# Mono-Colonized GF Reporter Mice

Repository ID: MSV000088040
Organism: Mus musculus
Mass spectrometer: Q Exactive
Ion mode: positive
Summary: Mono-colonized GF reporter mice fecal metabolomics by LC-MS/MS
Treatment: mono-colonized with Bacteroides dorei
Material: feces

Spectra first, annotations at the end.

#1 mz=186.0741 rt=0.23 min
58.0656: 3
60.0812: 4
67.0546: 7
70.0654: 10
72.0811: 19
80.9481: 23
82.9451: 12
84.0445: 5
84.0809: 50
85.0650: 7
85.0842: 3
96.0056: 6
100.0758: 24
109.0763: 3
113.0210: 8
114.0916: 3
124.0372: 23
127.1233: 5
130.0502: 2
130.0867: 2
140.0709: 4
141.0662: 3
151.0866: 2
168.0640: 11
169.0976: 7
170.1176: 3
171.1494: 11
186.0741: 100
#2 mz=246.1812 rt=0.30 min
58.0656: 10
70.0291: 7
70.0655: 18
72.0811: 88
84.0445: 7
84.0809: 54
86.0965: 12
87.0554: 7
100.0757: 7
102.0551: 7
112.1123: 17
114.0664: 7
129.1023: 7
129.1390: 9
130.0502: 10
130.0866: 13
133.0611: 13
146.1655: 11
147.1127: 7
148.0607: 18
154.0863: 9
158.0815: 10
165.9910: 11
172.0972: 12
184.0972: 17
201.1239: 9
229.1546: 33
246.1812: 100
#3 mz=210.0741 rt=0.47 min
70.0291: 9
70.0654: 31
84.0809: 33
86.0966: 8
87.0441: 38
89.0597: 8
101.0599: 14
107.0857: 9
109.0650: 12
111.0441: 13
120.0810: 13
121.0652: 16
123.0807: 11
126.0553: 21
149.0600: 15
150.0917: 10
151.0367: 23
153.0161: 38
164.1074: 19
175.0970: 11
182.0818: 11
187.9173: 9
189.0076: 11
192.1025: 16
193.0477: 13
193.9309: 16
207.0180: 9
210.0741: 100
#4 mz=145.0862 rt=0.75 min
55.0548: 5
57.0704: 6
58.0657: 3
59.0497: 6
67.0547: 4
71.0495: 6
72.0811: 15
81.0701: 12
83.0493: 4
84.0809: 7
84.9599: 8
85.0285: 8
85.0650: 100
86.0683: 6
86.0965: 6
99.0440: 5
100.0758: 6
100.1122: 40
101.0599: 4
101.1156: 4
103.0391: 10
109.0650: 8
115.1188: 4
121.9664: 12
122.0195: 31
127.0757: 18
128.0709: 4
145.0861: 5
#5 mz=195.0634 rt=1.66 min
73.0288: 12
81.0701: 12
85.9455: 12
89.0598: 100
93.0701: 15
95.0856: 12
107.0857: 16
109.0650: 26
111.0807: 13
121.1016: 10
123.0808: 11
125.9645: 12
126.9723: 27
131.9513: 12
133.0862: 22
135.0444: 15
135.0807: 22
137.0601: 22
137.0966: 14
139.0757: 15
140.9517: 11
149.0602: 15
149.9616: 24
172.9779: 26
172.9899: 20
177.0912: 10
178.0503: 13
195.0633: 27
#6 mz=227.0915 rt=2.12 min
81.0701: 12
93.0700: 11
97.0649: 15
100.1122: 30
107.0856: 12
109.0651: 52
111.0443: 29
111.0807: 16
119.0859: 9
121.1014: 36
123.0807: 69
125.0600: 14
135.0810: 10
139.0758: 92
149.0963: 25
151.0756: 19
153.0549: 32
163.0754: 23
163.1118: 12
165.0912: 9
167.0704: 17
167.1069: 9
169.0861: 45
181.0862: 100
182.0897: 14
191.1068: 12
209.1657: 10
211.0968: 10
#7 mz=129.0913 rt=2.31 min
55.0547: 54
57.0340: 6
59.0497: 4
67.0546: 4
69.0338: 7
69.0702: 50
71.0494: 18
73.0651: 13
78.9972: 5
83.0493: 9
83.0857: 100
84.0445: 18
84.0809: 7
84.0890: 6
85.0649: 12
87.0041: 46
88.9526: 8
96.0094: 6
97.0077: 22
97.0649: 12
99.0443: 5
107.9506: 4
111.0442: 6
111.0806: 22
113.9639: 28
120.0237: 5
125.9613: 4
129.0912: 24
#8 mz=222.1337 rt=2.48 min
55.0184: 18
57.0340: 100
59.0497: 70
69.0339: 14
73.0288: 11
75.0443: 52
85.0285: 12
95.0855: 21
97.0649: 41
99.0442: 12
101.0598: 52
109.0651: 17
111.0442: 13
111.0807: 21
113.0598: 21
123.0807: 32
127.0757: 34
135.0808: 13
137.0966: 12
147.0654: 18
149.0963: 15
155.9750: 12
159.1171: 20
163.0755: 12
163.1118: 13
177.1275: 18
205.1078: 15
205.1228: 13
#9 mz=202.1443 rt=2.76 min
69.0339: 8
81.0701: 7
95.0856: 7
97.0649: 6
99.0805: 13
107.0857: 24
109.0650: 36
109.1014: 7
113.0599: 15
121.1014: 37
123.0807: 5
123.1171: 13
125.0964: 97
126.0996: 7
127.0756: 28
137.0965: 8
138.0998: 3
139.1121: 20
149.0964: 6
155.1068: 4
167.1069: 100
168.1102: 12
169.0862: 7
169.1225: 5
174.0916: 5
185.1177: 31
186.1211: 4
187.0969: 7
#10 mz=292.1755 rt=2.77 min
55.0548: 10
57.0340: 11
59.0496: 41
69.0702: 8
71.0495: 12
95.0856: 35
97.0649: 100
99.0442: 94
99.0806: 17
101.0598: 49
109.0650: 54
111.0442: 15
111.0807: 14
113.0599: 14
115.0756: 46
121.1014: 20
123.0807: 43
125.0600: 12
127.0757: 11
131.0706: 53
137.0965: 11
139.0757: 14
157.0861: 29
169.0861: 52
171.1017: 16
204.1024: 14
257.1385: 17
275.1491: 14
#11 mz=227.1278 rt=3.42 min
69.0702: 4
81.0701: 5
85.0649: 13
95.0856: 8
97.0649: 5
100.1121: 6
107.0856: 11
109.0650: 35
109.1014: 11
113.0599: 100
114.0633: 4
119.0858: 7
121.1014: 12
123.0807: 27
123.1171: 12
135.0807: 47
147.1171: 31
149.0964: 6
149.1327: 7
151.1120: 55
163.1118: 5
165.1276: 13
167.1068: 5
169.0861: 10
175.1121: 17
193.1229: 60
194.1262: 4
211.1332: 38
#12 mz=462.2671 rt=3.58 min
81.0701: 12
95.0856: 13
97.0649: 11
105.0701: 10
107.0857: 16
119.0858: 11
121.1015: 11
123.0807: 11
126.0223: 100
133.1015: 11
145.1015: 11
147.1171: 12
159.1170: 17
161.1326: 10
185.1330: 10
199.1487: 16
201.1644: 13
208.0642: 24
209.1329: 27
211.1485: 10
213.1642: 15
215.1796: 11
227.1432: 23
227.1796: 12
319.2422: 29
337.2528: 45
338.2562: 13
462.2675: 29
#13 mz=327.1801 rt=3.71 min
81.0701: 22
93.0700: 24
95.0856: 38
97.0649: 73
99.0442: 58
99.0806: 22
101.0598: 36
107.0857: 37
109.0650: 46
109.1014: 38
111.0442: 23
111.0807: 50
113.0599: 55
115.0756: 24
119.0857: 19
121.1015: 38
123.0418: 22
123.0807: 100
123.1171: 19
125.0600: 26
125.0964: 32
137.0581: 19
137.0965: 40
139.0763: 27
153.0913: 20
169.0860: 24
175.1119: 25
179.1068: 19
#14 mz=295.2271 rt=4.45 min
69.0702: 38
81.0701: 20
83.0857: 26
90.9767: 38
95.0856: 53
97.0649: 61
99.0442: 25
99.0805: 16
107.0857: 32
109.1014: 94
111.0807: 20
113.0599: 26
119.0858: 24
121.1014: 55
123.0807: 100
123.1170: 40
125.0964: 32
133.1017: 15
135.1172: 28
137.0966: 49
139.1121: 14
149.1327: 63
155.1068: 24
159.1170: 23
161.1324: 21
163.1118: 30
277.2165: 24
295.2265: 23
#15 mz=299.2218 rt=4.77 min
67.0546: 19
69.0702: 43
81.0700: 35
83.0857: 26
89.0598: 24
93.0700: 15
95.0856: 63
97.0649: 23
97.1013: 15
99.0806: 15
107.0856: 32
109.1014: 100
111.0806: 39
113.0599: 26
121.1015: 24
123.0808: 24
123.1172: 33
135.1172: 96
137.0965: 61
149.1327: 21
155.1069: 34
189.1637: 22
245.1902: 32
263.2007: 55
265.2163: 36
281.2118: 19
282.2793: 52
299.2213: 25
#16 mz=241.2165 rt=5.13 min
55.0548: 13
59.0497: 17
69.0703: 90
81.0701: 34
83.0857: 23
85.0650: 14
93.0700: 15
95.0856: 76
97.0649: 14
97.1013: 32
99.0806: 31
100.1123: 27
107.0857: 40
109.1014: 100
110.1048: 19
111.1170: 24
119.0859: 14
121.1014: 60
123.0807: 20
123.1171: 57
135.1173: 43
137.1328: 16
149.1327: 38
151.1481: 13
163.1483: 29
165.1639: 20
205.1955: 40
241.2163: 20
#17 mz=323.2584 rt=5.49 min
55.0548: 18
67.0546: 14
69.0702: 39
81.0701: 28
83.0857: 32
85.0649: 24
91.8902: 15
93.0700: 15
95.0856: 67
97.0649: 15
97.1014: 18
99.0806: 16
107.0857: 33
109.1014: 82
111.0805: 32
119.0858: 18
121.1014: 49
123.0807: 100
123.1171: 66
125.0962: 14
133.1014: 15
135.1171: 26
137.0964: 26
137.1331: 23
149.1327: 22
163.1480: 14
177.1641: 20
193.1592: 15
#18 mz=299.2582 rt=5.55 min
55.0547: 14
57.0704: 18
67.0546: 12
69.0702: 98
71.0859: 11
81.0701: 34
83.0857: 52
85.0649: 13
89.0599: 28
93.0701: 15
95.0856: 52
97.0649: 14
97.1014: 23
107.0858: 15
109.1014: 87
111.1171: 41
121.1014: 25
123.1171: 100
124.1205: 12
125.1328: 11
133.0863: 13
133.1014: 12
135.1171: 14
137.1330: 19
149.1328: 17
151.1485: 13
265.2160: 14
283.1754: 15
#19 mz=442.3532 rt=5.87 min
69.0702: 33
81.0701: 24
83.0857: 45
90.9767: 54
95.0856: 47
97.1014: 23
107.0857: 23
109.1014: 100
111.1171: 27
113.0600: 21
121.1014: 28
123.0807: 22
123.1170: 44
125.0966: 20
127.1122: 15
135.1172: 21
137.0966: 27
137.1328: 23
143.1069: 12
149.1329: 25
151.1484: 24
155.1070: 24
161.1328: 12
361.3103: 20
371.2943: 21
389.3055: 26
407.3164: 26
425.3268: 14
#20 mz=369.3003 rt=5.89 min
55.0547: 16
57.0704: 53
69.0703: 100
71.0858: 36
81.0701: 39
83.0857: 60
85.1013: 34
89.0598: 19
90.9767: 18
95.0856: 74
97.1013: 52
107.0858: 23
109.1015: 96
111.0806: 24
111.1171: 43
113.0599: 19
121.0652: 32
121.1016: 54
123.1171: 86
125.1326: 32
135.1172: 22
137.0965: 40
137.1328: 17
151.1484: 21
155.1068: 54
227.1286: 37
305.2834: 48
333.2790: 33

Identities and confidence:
1 (186.0741): Composition C6H13NNaO4+; not identified further. Another ion of the same compound would help confirm this.
Assigned peaks: m/z 58.0656 C3H8N+ | m/z 60.0812 C3H10N+ | m/z 67.0546 C5H7+ | m/z 70.0654 C4H8N+ | m/z 72.0811 C4H10N+ | m/z 84.0445 C4H6NO+ | m/z 84.0809 C5H10N+ | m/z 85.0650 C5H9O+ | m/z 96.0056 C2H3NNaO2+ loss of C4H10O2 | m/z 100.0758 C5H10NO+ loss of CH3NaO3 | m/z 113.0210 C3H6NaO3+ loss of C3H7NO | m/z 124.0372 C4H7NNaO2+ loss of C2H6O2 | m/z 130.0502 C5H8NO3+ loss of CH5NaO | m/z 168.0640 C6H11NNaO3+ loss of H2O | m/z 186.0741 precursor
2 (246.1812): Ion C11H24N3O3+, likely [M+H]+ of C11H23N3O3; structure open. Likely class: Carboxylic acids and derivatives.
Structure candidates for C11H23N3O3 [M+H]+, most likely first: 0.45 N8-succinylspermidine, NCCCNCCCCNC(=O)CCC(=O)O | 0.55 none of these
Assigned peaks: m/z 58.0656 C3H8N+ | m/z 70.0291 C3H4NO+ | m/z 70.0655 C4H8N+ | m/z 72.0811 C4H10N+ | m/z 84.0445 C4H6NO+ | m/z 84.0809 C5H10N+ | m/z 86.0965 C5H12N+ | m/z 87.0554 C3H7N2O+ | m/z 100.0757 C5H10NO+ | m/z 102.0551 C4H8NO2+ | m/z 112.1123 C7H14N+ | m/z 114.0664 C4H8N3O+ | m/z 129.1023 C6H13N2O+ | m/z 129.1390 C7H17N2+ | m/z 130.0502 C5H8NO3+ | m/z 130.0866 C6H12NO2+ | m/z 133.0611 C4H9N2O3+ | m/z 146.1655 C7H20N3+ | m/z 147.1127 C6H15N2O2+ loss of C5H9NO | m/z 154.0863 C8H12NO2+ loss of C3H12N2O | m/z 158.0815 C7H12NO3+ loss of C4H12N2 | m/z 172.0972 C8H14NO3+ loss of C3H10N2 | m/z 201.1239 C9H17N2O3+ loss of C2H7N | m/z 229.1546 C11H21N2O3+ loss of NH3 | m/z 246.1812 precursor
3 (210.0741): Composition C8H13NNaO4+; not identified further. Another ion of the same compound would help confirm this.
Assigned peaks: m/z 70.0291 C3H4NO+ | m/z 70.0654 C4H8N+ | m/z 84.0809 C5H10N+ | m/z 86.0966 C5H12N+ | m/z 87.0441 C4H7O2+ | m/z 89.0597 C4H9O2+ | m/z 101.0599 C5H9O2+ | m/z 107.0857 C8H11+ | m/z 109.0650 C7H9O+ | m/z 111.0441 C6H7O2+ loss of C2H6NNaO2 | m/z 121.0652 C8H9O+ loss of H4NNaO3 | m/z 126.0553 C6H8NO2+ loss of C2H5NaO2 | m/z 151.0367 C6H8NaO3+ loss of C2H5NO | m/z 153.0161 C5H6NaO4+ loss of C3H7N | m/z 193.0477 C8H10NaO4+ loss of NH3 | m/z 210.0741 precursor
4 (145.0862): Ion C7H13O3+, likely [M+H]+ of C7H12O3; structure open.
Assigned peaks: m/z 55.0548 C4H7+ loss of C3H6O3 | m/z 57.0704 C4H9+ loss of C3H4O3 | m/z 59.0497 C3H7O+ loss of C4H6O2 | m/z 71.0495 C4H7O+ loss of C3H6O2 | m/z 81.0701 C6H9+ loss of CH2O2 + H2O | m/z 85.0285 C4H5O2+ loss of C3H8O | m/z 85.0650 C5H9O+ loss of C2H4O2 | m/z 99.0440 C5H7O2+ loss of C2H6O | m/z 101.0599 C5H9O2+ loss of C2H4O | m/z 103.0391 C4H7O3+ loss of C3H6 | m/z 109.0650 C7H9O+ loss of 2 H2O | m/z 127.0757 C7H11O2+ loss of H2O | m/z 145.0861 precursor
5 (195.0634): Composition C8H12NaO4+; not identified further. Another ion of the same compound would help confirm this.
Assigned peaks: m/z 73.0288 C3H5O2+ | m/z 81.0701 C6H9+ | m/z 89.0598 C4H9O2+ | m/z 93.0701 C7H9+ | m/z 109.0650 C7H9O+ loss of CH3NaO3 | m/z 111.0807 C7H11O+ loss of CHNaO3 | m/z 135.0444 C8H7O2+ loss of H5NaO2 | m/z 137.0601 C8H9O2+ loss of H3NaO2 | m/z 195.0633 precursor
6 (227.0915): Ion C11H15O5+, likely [M+H]+ of C11H14O5; structure open.
Assigned peaks: m/z 81.0701 C6H9+ | m/z 93.0700 C7H9+ | m/z 97.0649 C6H9O+ | m/z 107.0856 C8H11+ | m/z 109.0651 C7H9O+ | m/z 111.0443 C6H7O2+ | m/z 111.0807 C7H11O+ | m/z 119.0859 C9H11+ | m/z 125.0600 C7H9O2+ | m/z 135.0810 C9H11O+ loss of C2H4O4 | m/z 139.0758 C8H11O2+ loss of C3H4O3 | m/z 149.0963 C10H13O+ loss of CH2O4 | m/z 151.0756 C9H11O2+ loss of C2H4O3 | m/z 153.0549 C8H9O3+ loss of C3H6O2 | m/z 163.0754 C10H11O2+ loss of CH2O2 + H2O | m/z 165.0912 C10H13O2+ loss of CH2O3 | m/z 167.0704 C9H11O3+ loss of C2H4O2 | m/z 169.0861 C9H13O3+ loss of C2H2O2 | m/z 181.0862 C10H13O3+ loss of CH2O2
7 (129.0913): Ion C7H13O2+, likely [M+H]+ of C7H12O2; structure open.
Assigned peaks: m/z 55.0547 C4H7+ loss of C3H6O2 | m/z 57.0340 C3H5O+ loss of C4H8O | m/z 67.0546 C5H7+ loss of C2H6O2 | m/z 69.0338 C4H5O+ loss of C3H8O | m/z 69.0702 C5H9+ loss of C2H4O2 | m/z 71.0494 C4H7O+ loss of C3H6O | m/z 73.0651 C4H9O+ loss of C3H4O | m/z 83.0493 C5H7O+ loss of C2H6O | m/z 83.0857 C6H11+ loss of CH2O2 | m/z 85.0649 C5H9O+ loss of C2H4O | m/z 97.0649 C6H9O+ loss of CH4O | m/z 99.0443 C5H7O2+ loss of C2H6 | m/z 111.0806 C7H11O+ loss of H2O | m/z 129.0912 precursor
8 (222.1337): Ion C9H20NO5+, likely [M+NH4]+ of C9H16O5; structure open.
Assigned peaks: m/z 55.0184 C3H3O+ | m/z 57.0340 C3H5O+ | m/z 59.0497 C3H7O+ | m/z 69.0339 C4H5O+ | m/z 73.0288 C3H5O2+ | m/z 75.0443 C3H7O2+ | m/z 85.0285 C4H5O2+ | m/z 95.0855 C7H11+ | m/z 97.0649 C6H9O+ | m/z 99.0442 C5H7O2+ | m/z 101.0598 C5H9O2+ | m/z 109.0651 C7H9O+ | m/z 111.0442 C6H7O2+ | m/z 111.0807 C7H11O+ | m/z 113.0598 C6H9O2+ | m/z 127.0757 C7H11O2+ loss of C2H9NO3 | m/z 147.0654 C6H11O4+ loss of C3H9NO | m/z 205.1078 C9H17O5+ loss of NH3
9 (202.1443): Ion C10H20NO3+, likely [M+NH4]+ of C10H16O3; structure open.
Assigned peaks: m/z 69.0339 C4H5O+ | m/z 81.0701 C6H9+ | m/z 95.0856 C7H11+ | m/z 97.0649 C6H9O+ | m/z 99.0805 C6H11O+ | m/z 107.0857 C8H11+ loss of C2H9NO3 | m/z 109.0650 C7H9O+ loss of C3H11NO2 | m/z 109.1014 C8H13+ loss of C2H7NO3 | m/z 113.0599 C6H9O2+ loss of C4H11NO | m/z 123.1171 C9H15+ loss of CH5NO3 | m/z 125.0964 C8H13O+ loss of C2H7NO2 | m/z 127.0756 C7H11O2+ loss of C3H9NO | m/z 139.1121 C9H15O+ loss of CH5NO2 | m/z 149.0964 C10H13O+ loss of 2 H2O + NH3 | m/z 167.1069 C10H15O2+ loss of H2O + NH3 | m/z 185.1177 C10H17O3+ loss of NH3
10 (292.1755): Best ion formula, uncertain: C13H26NO6+.
Assigned peaks: m/z 55.0548 C4H7+ | m/z 57.0340 C3H5O+ | m/z 59.0496 C3H7O+ | m/z 69.0702 C5H9+ | m/z 71.0495 C4H7O+ | m/z 95.0856 C7H11+ | m/z 97.0649 C6H9O+ | m/z 99.0442 C5H7O2+ | m/z 99.0806 C6H11O+ | m/z 101.0598 C5H9O2+ | m/z 109.0650 C7H9O+ | m/z 111.0442 C6H7O2+ | m/z 111.0807 C7H11O+ | m/z 113.0599 C6H9O2+ | m/z 115.0756 C6H11O2+ | m/z 125.0600 C7H9O2+ | m/z 127.0757 C7H11O2+ | m/z 131.0706 C6H11O3+ | m/z 139.0757 C8H11O2+ | m/z 157.0861 C8H13O3+ | m/z 171.1017 C9H15O3+ | m/z 204.1024 C12H14NO2+ loss of CH12O4 | m/z 257.1385 C13H21O5+ loss of H2O + NH3 | m/z 275.1491 C13H23O6+ loss of NH3
11 (227.1278): Level 3: related to the [M+H]+ ion of Methyl jasmonate, CCC=CCC1C(=O)CCC1CC(=O)OC, with +O -CH2 (+1.9793 Da). Likely C12H18O4, observed as [M+H]+. Treat the relationship as a lead only.
Assigned peaks: m/z 69.0702 C5H9+ | m/z 81.0701 C6H9+ | m/z 85.0649 C5H9O+ | m/z 95.0856 C7H11+ | m/z 97.0649 C6H9O+ | m/z 107.0856 C8H11+ | m/z 109.0650 C7H9O+ | m/z 109.1014 C8H13+ | m/z 113.0599 C6H9O2+ | m/z 119.0858 C9H11+ | m/z 123.1171 C9H15+ | m/z 135.0807 C9H11O+ loss of C3H8O3 | m/z 147.1171 C11H15+ loss of CH4O4 | m/z 149.0964 C10H13O+ loss of C2H6O3 | m/z 149.1327 C11H17+ loss of CH2O4 | m/z 151.1120 C10H15O+ loss of C2H4O3 | m/z 163.1118 C11H15O+ loss of CH2O2 + H2O | m/z 165.1276 C11H17O+ loss of CH2O3 | m/z 167.1068 C10H15O2+ loss of C2H4O2 | m/z 169.0861 C9H13O3+ loss of C3H6O
12 (462.2671): Level 3: related to the [M+H-2H2O]+ ion of taurohyocholic acid, CC(CCC(=O)NCCS(=O)(=O)O)C1CCC2C3C(O)C(O)C4CC(O)CCC4(C)C3CCC12C, with -H2O (-18.0106 Da). Ion formula C26H40NO4S+. The scaffold is a hypothesis.
Assigned peaks: m/z 81.0701 C6H9+ | m/z 95.0856 C7H11+ | m/z 105.0701 C8H9+ | m/z 107.0857 C8H11+ | m/z 119.0858 C9H11+ | m/z 126.0223 C2H8NO3S+ | m/z 133.1015 C10H13+ | m/z 145.1015 C11H13+ | m/z 147.1171 C11H15+ | m/z 159.1170 C12H15+ | m/z 161.1326 C12H17+ | m/z 185.1330 C14H17+ | m/z 199.1487 C15H19+ | m/z 201.1644 C15H21+ | m/z 208.0642 C7H14NO4S+ | m/z 209.1329 C16H17+ | m/z 213.1642 C16H21+ | m/z 215.1796 C16H23+ | m/z 227.1432 C16H19O+ | m/z 227.1796 C17H23+ | m/z 319.2422 C24H31+ | m/z 337.2528 C24H33O+ | m/z 462.2675 precursor
13 (327.1801): Composition C17H27O6+; not identified further.
Assigned peaks: m/z 81.0701 C6H9+ | m/z 93.0700 C7H9+ | m/z 95.0856 C7H11+ | m/z 97.0649 C6H9O+ | m/z 99.0442 C5H7O2+ | m/z 99.0806 C6H11O+ | m/z 101.0598 C5H9O2+ | m/z 107.0857 C8H11+ | m/z 109.0650 C7H9O+ | m/z 109.1014 C8H13+ | m/z 111.0442 C6H7O2+ | m/z 111.0807 C7H11O+ | m/z 113.0599 C6H9O2+ | m/z 115.0756 C6H11O2+ | m/z 119.0857 C9H11+ | m/z 123.1171 C9H15+ | m/z 125.0600 C7H9O2+ | m/z 125.0964 C8H13O+ | m/z 139.0763 C8H11O2+ | m/z 153.0913 C9H13O2+ | m/z 169.0860 C9H13O3+ | m/z 175.1119 C12H15O+ | m/z 179.1068 C11H15O2+
14 (295.2271): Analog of Walleminone (C=C1CC(O)C(O)C(C)C(=O)CC2C1CC2(C)C); mass difference +42.0470, +C3H6. So [M+H]+ of C18H30O3. The formula is firmer than the structure.
Assigned peaks: m/z 69.0702 C5H9+ | m/z 81.0701 C6H9+ | m/z 83.0857 C6H11+ | m/z 95.0856 C7H11+ | m/z 97.0649 C6H9O+ | m/z 99.0442 C5H7O2+ | m/z 107.0857 C8H11+ | m/z 109.1014 C8H13+ | m/z 111.0807 C7H11O+ | m/z 119.0858 C9H11+ | m/z 123.1170 C9H15+ | m/z 125.0964 C8H13O+ | m/z 133.1017 C10H13+ | m/z 135.1172 C10H15+ | m/z 139.1121 C9H15O+ | m/z 149.1327 C11H17+ | m/z 155.1068 C9H15O2+ | m/z 161.1324 C12H17+ | m/z 163.1118 C11H15O+ | m/z 277.2165 C18H29O2+ loss of H2O | m/z 295.2265 precursor
15 (299.2218): Composition C17H31O4+; not identified further.
Assigned peaks: m/z 67.0546 C5H7+ | m/z 69.0702 C5H9+ | m/z 81.0700 C6H9+ | m/z 83.0857 C6H11+ | m/z 93.0700 C7H9+ | m/z 95.0856 C7H11+ | m/z 97.0649 C6H9O+ | m/z 97.1013 C7H13+ | m/z 99.0806 C6H11O+ | m/z 107.0856 C8H11+ | m/z 109.1014 C8H13+ | m/z 111.0806 C7H11O+ | m/z 113.0599 C6H9O2+ | m/z 123.1172 C9H15+ | m/z 135.1172 C10H15+ | m/z 149.1327 C11H17+ | m/z 155.1069 C9H15O2+ | m/z 189.1637 C14H21+ | m/z 245.1902 C17H25O+ loss of 3 H2O | m/z 263.2007 C17H27O2+ loss of 2 H2O | m/z 281.2118 C17H29O3+ loss of H2O | m/z 299.2213 precursor
16 (241.2165): Composition C15H29O2+; not identified further.
Assigned peaks: m/z 55.0548 C4H7+ | m/z 59.0497 C3H7O+ | m/z 69.0703 C5H9+ | m/z 81.0701 C6H9+ | m/z 83.0857 C6H11+ | m/z 85.0650 C5H9O+ | m/z 93.0700 C7H9+ | m/z 95.0856 C7H11+ | m/z 97.0649 C6H9O+ | m/z 97.1013 C7H13+ | m/z 99.0806 C6H11O+ | m/z 107.0857 C8H11+ | m/z 109.1014 C8H13+ | m/z 111.1170 C8H15+ | m/z 119.0859 C9H11+ | m/z 123.1171 C9H15+ | m/z 137.1328 C10H17+ | m/z 151.1481 C11H19+ loss of C4H10O2 | m/z 163.1483 C12H19+ loss of C3H10O2 | m/z 165.1639 C12H21+ loss of C3H8O2 | m/z 205.1955 C15H25+ loss of 2 H2O | m/z 241.2163 precursor
17 (323.2584): Composition C20H35O3+; not identified further.
Assigned peaks: m/z 55.0548 C4H7+ | m/z 67.0546 C5H7+ | m/z 69.0702 C5H9+ | m/z 81.0701 C6H9+ | m/z 83.0857 C6H11+ | m/z 85.0649 C5H9O+ | m/z 93.0700 C7H9+ | m/z 95.0856 C7H11+ | m/z 97.0649 C6H9O+ | m/z 97.1014 C7H13+ | m/z 99.0806 C6H11O+ | m/z 107.0857 C8H11+ | m/z 109.1014 C8H13+ | m/z 111.0805 C7H11O+ | m/z 119.0858 C9H11+ | m/z 123.1171 C9H15+ | m/z 125.0962 C8H13O+ | m/z 133.1014 C10H13+ | m/z 135.1171 C10H15+ | m/z 137.1331 C10H17+ | m/z 149.1327 C11H17+ | m/z 163.1480 C12H19+ | m/z 177.1641 C13H21+ | m/z 193.1592 C13H21O+
18 (299.2582): Level 3: related to FA 18:2, with +H2O (+18.0106 Da). That gives C18H35O3+. The formula is firmer than the structure.
Assigned peaks: m/z 57.0704 C4H9+ | m/z 67.0546 C5H7+ | m/z 69.0702 C5H9+ | m/z 71.0859 C5H11+ | m/z 81.0701 C6H9+ | m/z 83.0857 C6H11+ | m/z 85.0649 C5H9O+ | m/z 93.0701 C7H9+ | m/z 95.0856 C7H11+ | m/z 97.0649 C6H9O+ | m/z 97.1014 C7H13+ | m/z 107.0858 C8H11+ | m/z 109.1014 C8H13+ | m/z 111.1171 C8H15+ | m/z 123.1171 C9H15+ | m/z 125.1328 C9H17+ | m/z 133.1014 C10H13+ | m/z 135.1171 C10H15+ | m/z 137.1330 C10H17+ | m/z 149.1328 C11H17+ | m/z 151.1485 C11H19+
19 (442.3532): Ion C25H48NO5+, likely [M+NH4]+ of C25H44O5; structure open.
Assigned peaks: m/z 69.0702 C5H9+ | m/z 81.0701 C6H9+ | m/z 83.0857 C6H11+ | m/z 95.0856 C7H11+ | m/z 97.1014 C7H13+ | m/z 107.0857 C8H11+ | m/z 109.1014 C8H13+ | m/z 111.1171 C8H15+ | m/z 113.0600 C6H9O2+ | m/z 123.1170 C9H15+ | m/z 125.0966 C8H13O+ | m/z 127.1122 C8H15O+ | m/z 135.1172 C10H15+ | m/z 137.1328 C10H17+ | m/z 143.1069 C8H15O2+ | m/z 149.1329 C11H17+ | m/z 151.1484 C11H19+ | m/z 155.1070 C9H15O2+ | m/z 161.1328 C12H17+ | m/z 361.3103 C24H41O2+ loss of CH7NO3 | m/z 371.2943 C25H39O2+ loss of H9NO3 | m/z 389.3055 C25H41O3+ loss of 2 H2O + NH3 | m/z 407.3164 C25H43O4+ loss of H2O + NH3 | m/z 425.3268 C25H45O5+ loss of NH3
20 (369.3003): Ion C22H41O4+, likely [M+H]+ of C22H40O4; structure open.
Assigned peaks: m/z 55.0547 C4H7+ | m/z 57.0704 C4H9+ | m/z 69.0703 C5H9+ | m/z 71.0858 C5H11+ | m/z 81.0701 C6H9+ | m/z 83.0857 C6H11+ | m/z 85.1013 C6H13+ | m/z 95.0856 C7H11+ | m/z 97.1013 C7H13+ | m/z 107.0858 C8H11+ | m/z 109.1015 C8H13+ | m/z 111.0806 C7H11O+ | m/z 111.1171 C8H15+ | m/z 113.0599 C6H9O2+ | m/z 121.0652 C8H9O+ | m/z 123.1171 C9H15+ | m/z 125.1326 C9H17+ | m/z 135.1172 C10H15+ | m/z 137.1328 C10H17+ | m/z 151.1484 C11H19+ | m/z 155.1068 C9H15O2+ | m/z 227.1286 C12H19O4+ | m/z 305.2834 C21H37O+ loss of CH2O2 + H2O | m/z 333.2790 C22H37O2+ loss of 2 H2O
